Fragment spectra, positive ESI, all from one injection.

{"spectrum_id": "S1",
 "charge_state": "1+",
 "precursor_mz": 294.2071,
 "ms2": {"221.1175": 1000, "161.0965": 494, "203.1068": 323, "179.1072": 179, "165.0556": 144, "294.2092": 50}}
Ion formula C17H28NO3+; adduct and structure open. tR 11.7 min.
Peak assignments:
- 161.0965 C11H13O+ (C6H15NO2 lost)
- 165.0556 C9H9O3+ (C8H19N lost)
- 179.1072 C11H15O2+ (C6H13NO lost)
- 221.1175 C13H17O3+ (C4H11N lost)
- 294.2092 precursor

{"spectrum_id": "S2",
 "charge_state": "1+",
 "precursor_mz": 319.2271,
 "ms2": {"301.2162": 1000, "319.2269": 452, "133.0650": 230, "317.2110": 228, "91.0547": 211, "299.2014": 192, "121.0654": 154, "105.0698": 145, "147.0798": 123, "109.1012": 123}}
Ion formula C20H31O3+; adduct and structure open. tR 11.8 min.
Peak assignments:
- 91.0547 C7H7+
- 105.0698 C8H9+
- 109.1012 C8H13+
- 121.0654 C8H9O+ (C12H22O2 lost)
- 133.0650 C9H9O+ (C11H22O2 lost)
- 147.0798 C10H11O+ (C10H20O2 lost)
- 301.2162 C20H29O2+ (H2O lost)
- 319.2269 precursor

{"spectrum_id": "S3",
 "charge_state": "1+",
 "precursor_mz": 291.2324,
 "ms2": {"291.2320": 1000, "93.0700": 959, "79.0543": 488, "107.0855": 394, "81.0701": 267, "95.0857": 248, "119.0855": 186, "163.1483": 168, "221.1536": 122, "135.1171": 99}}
Ion formula C19H31O2+; adduct and structure open. tR 11.9 min.
Peak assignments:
- 79.0543 C6H7+
- 81.0701 C6H9+
- 93.0700 C7H9+ (C12H22O2 lost)
- 95.0857 C7H11+ (C12H20O2 lost)
- 107.0855 C8H11+ (C11H20O2 lost)
- 119.0855 C9H11+ (C10H20O2 lost)
- 135.1171 C10H15+ (C9H16O2 lost)
- 163.1483 C12H19+ (C7H12O2 lost)
- 221.1536 C14H21O2+ (C5H10 lost)
- 291.2320 precursor

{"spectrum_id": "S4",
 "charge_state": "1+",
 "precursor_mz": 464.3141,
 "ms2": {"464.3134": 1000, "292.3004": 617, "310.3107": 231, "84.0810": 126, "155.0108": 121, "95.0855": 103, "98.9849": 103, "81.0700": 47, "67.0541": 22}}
C23H46NO6P, [M+H]+: LPE O-18:2 or an isomer (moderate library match). Belongs to ether lysophosphatidylethanolamine. tR 12.3 min.
Peak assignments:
- 81.0700 C6H9+
- 84.0810 C5H10N+
- 95.0855 C7H11+
- 98.9849 H4O4P+
- 155.0108 C3H8O5P+
- 292.3004 C20H38N+ (C3H9O6P lost)
- 310.3107 C20H40NO+ (C3H7O5P lost)
- 464.3134 precursor

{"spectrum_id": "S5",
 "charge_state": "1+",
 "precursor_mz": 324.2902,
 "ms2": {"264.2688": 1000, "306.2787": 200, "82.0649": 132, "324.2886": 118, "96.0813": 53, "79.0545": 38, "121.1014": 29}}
Ion formula C20H38NO2+; adduct and structure open. tR 12.7 min.
Peak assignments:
- 82.0649 C5H8N+
- 96.0813 C6H10N+
- 264.2688 C18H34N+ (C2H4O2 lost)
- 306.2787 C20H36NO+ (H2O lost)
- 324.2886 precursor

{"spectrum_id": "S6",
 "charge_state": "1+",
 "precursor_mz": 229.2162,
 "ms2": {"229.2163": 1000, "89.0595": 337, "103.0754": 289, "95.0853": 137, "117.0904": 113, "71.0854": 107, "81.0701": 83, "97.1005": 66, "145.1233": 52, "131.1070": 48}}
Likely formula C14H28O2 ([M+H]+, ion C14H29O2+). Likely class: Fatty Acyls. tR 14.2 min.
Peak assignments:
- 71.0854 C5H11+ (C9H18O2 lost)
- 81.0701 C6H9+ (C8H20O2 lost)
- 95.0853 C7H11+ (C7H18O2 lost)
- 97.1005 C7H13+ (C7H16O2 lost)
- 103.0754 C5H11O2+ (C9H18 lost)
- 117.0904 C6H13O2+ (C8H16 lost)
- 131.1070 C7H15O2+ (C7H14 lost)
- 145.1233 C8H17O2+ (C6H12 lost)
- 229.2163 precursor
Ranked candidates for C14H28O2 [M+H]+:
- Ethyl dodecanoate, CCCCCCCCCCCC(=O)OCC: 0.08
- Myristic acid, CCCCCCCCCCCCCC(=O)O: 0.07
- other: 0.85

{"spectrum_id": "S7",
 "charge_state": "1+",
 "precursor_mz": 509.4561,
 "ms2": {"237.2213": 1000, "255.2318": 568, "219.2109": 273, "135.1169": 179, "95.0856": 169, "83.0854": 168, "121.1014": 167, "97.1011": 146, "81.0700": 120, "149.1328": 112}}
Ion formula C32H61O4+; adduct and structure open. tR 14.6 min.
Peak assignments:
- 81.0700 C6H9+
- 83.0854 C6H11+
- 95.0856 C7H11+
- 97.1011 C7H13+
- 121.1014 C9H13+
- 135.1169 C10H15+
- 149.1328 C11H17+
- 219.2109 C16H27+
- 237.2213 C16H29O+
- 255.2318 C16H31O2+

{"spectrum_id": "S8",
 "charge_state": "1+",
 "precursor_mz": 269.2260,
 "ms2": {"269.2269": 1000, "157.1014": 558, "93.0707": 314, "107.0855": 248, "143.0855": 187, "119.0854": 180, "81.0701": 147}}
Ion formula C20H29+; adduct and structure open. tR 14.9 min.
Peak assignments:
- 81.0701 C6H9+ (C14H20 lost)
- 93.0707 C7H9+ (C13H20 lost)
- 107.0855 C8H11+ (C12H18 lost)
- 119.0854 C9H11+ (C11H18 lost)
- 143.0855 C11H11+ (C9H18 lost)
- 157.1014 C12H13+ (C8H16 lost)
- 269.2269 precursor

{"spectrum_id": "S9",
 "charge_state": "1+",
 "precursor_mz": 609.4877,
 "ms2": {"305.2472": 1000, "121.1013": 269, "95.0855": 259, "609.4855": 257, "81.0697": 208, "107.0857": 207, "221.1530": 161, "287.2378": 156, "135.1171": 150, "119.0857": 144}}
Ion formula C40H65O4+; adduct and structure open. Likely class: Fatty Acyls. tR 14.9 min.
Peak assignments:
- 81.0697 C6H9+
- 95.0855 C7H11+
- 107.0857 C8H11+
- 119.0857 C9H11+
- 121.1013 C9H13+
- 135.1171 C10H15+
- 221.1530 C14H21O2+
- 287.2378 C20H31O+
- 305.2472 C20H33O2+
- 609.4855 precursor

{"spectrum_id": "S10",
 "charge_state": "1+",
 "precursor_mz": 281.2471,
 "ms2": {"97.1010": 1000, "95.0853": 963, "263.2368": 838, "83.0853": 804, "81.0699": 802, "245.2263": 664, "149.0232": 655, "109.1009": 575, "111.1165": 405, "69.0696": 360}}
Ion formula C18H33O2+; adduct and structure open. Likely class: Fatty Acyls. tR 15.0 min.
Peak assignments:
- 69.0696 C5H9+
- 81.0699 C6H9+
- 83.0853 C6H11+ (C12H22O2 lost)
- 95.0853 C7H11+ (C11H22O2 lost)
- 97.1010 C7H13+ (C11H20O2 lost)
- 109.1009 C8H13+ (C10H20O2 lost)
- 111.1165 C8H15+ (C10H18O2 lost)
- 245.2263 C18H29+ (2 H2O lost)
- 263.2368 C18H31O+ (H2O lost)

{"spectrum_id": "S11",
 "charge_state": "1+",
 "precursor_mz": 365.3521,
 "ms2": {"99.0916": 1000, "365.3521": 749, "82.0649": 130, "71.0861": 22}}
Ion formula C23H45N2O+; adduct and structure open. tR 16.6 min.
Peak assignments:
- 82.0649 C5H8N+
- 99.0916 C5H11N2+
- 365.3521 precursor

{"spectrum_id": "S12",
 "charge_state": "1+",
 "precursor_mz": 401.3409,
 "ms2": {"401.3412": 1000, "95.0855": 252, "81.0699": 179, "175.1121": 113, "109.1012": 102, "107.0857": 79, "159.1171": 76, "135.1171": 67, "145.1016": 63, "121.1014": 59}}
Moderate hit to 7-Oxocholesterol, CC(C)CCCC(C)C1CCC2C3C(=O)C=C4CC(O)CCC4(C)C3CCC12C; C27H44O2 as [M+H]+. The formula is firmer than the structure. Ambiguous: Calcidiol (C=C1CCC(O)CC1=CC=C1CCCC2(C)C1CCC2C(C)CCCC(C)(C)O) fits too. Compound class: Steroids and steroid derivatives. tR 16.9 min.
Peak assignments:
- 81.0699 C6H9+
- 95.0855 C7H11+
- 107.0857 C8H11+
- 109.1012 C8H13+
- 121.1014 C9H13+
- 135.1171 C10H15+
- 145.1016 C11H13+
- 159.1171 C12H15+
- 175.1121 C12H15O+
- 401.3412 precursor

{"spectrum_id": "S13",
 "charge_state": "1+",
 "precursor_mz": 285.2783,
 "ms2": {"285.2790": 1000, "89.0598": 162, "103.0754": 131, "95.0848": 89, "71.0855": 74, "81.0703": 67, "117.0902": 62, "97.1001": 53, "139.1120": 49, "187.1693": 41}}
Likely formula C18H36O2 ([M+H]+, ion C18H37O2+). Likely class: Fatty Acyls. tR 17.3 min.
Peak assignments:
- 71.0855 C5H11+
- 81.0703 C6H9+
- 95.0848 C7H11+ (C11H26O2 lost)
- 97.1001 C7H13+ (C11H24O2 lost)
- 103.0754 C5H11O2+ (C13H26 lost)
- 117.0902 C6H13O2+ (C12H24 lost)
- 139.1120 C9H15O+ (C9H22O lost)
- 187.1693 C11H23O2+ (C7H14 lost)
- 285.2790 precursor
Ranked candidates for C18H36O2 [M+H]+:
- stearic acid, CCCCCCCCCCCCCCCCCC(=O)O: 0.30
- ethyl hexadecanoate, CCCCCCCCCCCCCCCC(=O)OCC: 0.08
- Butyl myristate, CCCCCCCCCCCCCC(=O)OCCCC: 0.03
- other: 0.59

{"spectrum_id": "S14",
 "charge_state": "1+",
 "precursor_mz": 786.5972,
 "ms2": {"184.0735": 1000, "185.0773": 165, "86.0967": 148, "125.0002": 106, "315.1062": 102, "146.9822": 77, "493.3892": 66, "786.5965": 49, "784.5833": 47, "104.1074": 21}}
Ion formula C44H85NO8P+; adduct and structure open. Likely class: Glycerophospholipids. tR 17.4 min.
Peak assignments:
- 86.0967 C5H12N+
- 125.0002 C2H6O4P+
- 184.0735 C5H15NO4P+
- 493.3892 C30H53O5+
- 786.5965 precursor

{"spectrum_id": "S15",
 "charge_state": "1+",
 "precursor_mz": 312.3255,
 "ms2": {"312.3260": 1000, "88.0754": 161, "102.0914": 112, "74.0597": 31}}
Likely formula C20H41NO ([M+H]+, ion C20H42NO+). tR 17.6 min.
Peak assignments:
- 74.0597 C3H8NO+
- 88.0754 C4H10NO+
- 102.0914 C5H12NO+
- 312.3260 precursor
Ranked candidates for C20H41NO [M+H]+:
- Icosanamide, CCCCCCCCCCCCCCCCCCCC(N)=O: 0.46
- other: 0.54

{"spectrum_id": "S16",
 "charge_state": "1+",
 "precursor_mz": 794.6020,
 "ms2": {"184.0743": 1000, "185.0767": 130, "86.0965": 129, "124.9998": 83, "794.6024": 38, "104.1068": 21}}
ether phosphatidylcholine; PC O-38:5; C46H84NO7P; [M+H]+. tR 19.1 min.
Peak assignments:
- 86.0965 C5H12N+
- 124.9998 C2H6O4P+
- 184.0743 C5H15NO4P+
- 794.6024 precursor

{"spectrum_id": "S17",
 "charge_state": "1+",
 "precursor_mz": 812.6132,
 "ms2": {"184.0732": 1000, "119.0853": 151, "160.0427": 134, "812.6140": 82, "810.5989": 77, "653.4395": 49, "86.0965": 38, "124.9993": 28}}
[M+H]+ of PC 38:3, C46H86NO8P (rule-based lipid annotation). Sum composition; the individual chains are not resolved. tR 19.3 min.
Peak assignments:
- 119.0853 C9H11+
- 184.0732 C5H15NO4P+
- 812.6140 precursor

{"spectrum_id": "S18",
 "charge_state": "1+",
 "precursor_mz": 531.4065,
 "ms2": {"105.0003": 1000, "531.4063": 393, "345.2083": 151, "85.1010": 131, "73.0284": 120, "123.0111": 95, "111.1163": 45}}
Likely formula C30H58O5S ([M+H]+, ion C30H59O5S+). Likely class: Carboxylic acids and derivatives. tR 19.6 min.
Peak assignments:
- 73.0284 C3H5O2+
- 85.1010 C6H13+
- 105.0003 C3H5O2S+
- 111.1163 C8H15+
- 123.0111 C3H7O3S+
- 345.2083 C18H33O4S+ (C12H26O lost)
- 531.4063 precursor
Ranked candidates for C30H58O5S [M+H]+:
- Didodecyl 3,3'-sulphinylbispropionate, CCCCCCCCCCCCOC(=O)CC[S+]([O-])CCC(=O)OCCCCCCCCCCCC: 0.44
- CCCCCCCCCCCCOC(=O)CCSCCC(=O)OCCCCCCC(O)CCCCC: 0.04
- CCCCCCCCCCCCOC(=O)CCSCC(O)C(=O)OCCCCCCCCCCCC: 0.03
- CCCCCCCCCCCCOC(=O)CCSCCC(=O)OCCCCCCCCCCCCO (in silico): 0.03
- other: 0.46

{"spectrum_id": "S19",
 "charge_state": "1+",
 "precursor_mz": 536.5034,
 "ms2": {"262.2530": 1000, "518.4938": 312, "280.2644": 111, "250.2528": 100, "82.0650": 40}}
Likely formula C34H65NO3 ([M+H]+, ion C34H66NO3+). Likely class: Sphingolipids. tR 20.0 min.
Peak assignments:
- 82.0650 C5H8N+
- 250.2528 C17H32N+
- 262.2530 C18H32N+
- 280.2644 C18H34NO+
- 518.4938 C34H64NO2+ (H2O lost)

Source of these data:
Sample origin: Mus musculus
Acquired on: impact II
Preparation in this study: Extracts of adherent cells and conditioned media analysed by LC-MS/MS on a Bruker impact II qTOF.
Strain: RAW264.7
Dose: MOI 200
Treatment: exposed to B. thailandensis
Material: conditioned medium
Time: 24 h post exposure
Study: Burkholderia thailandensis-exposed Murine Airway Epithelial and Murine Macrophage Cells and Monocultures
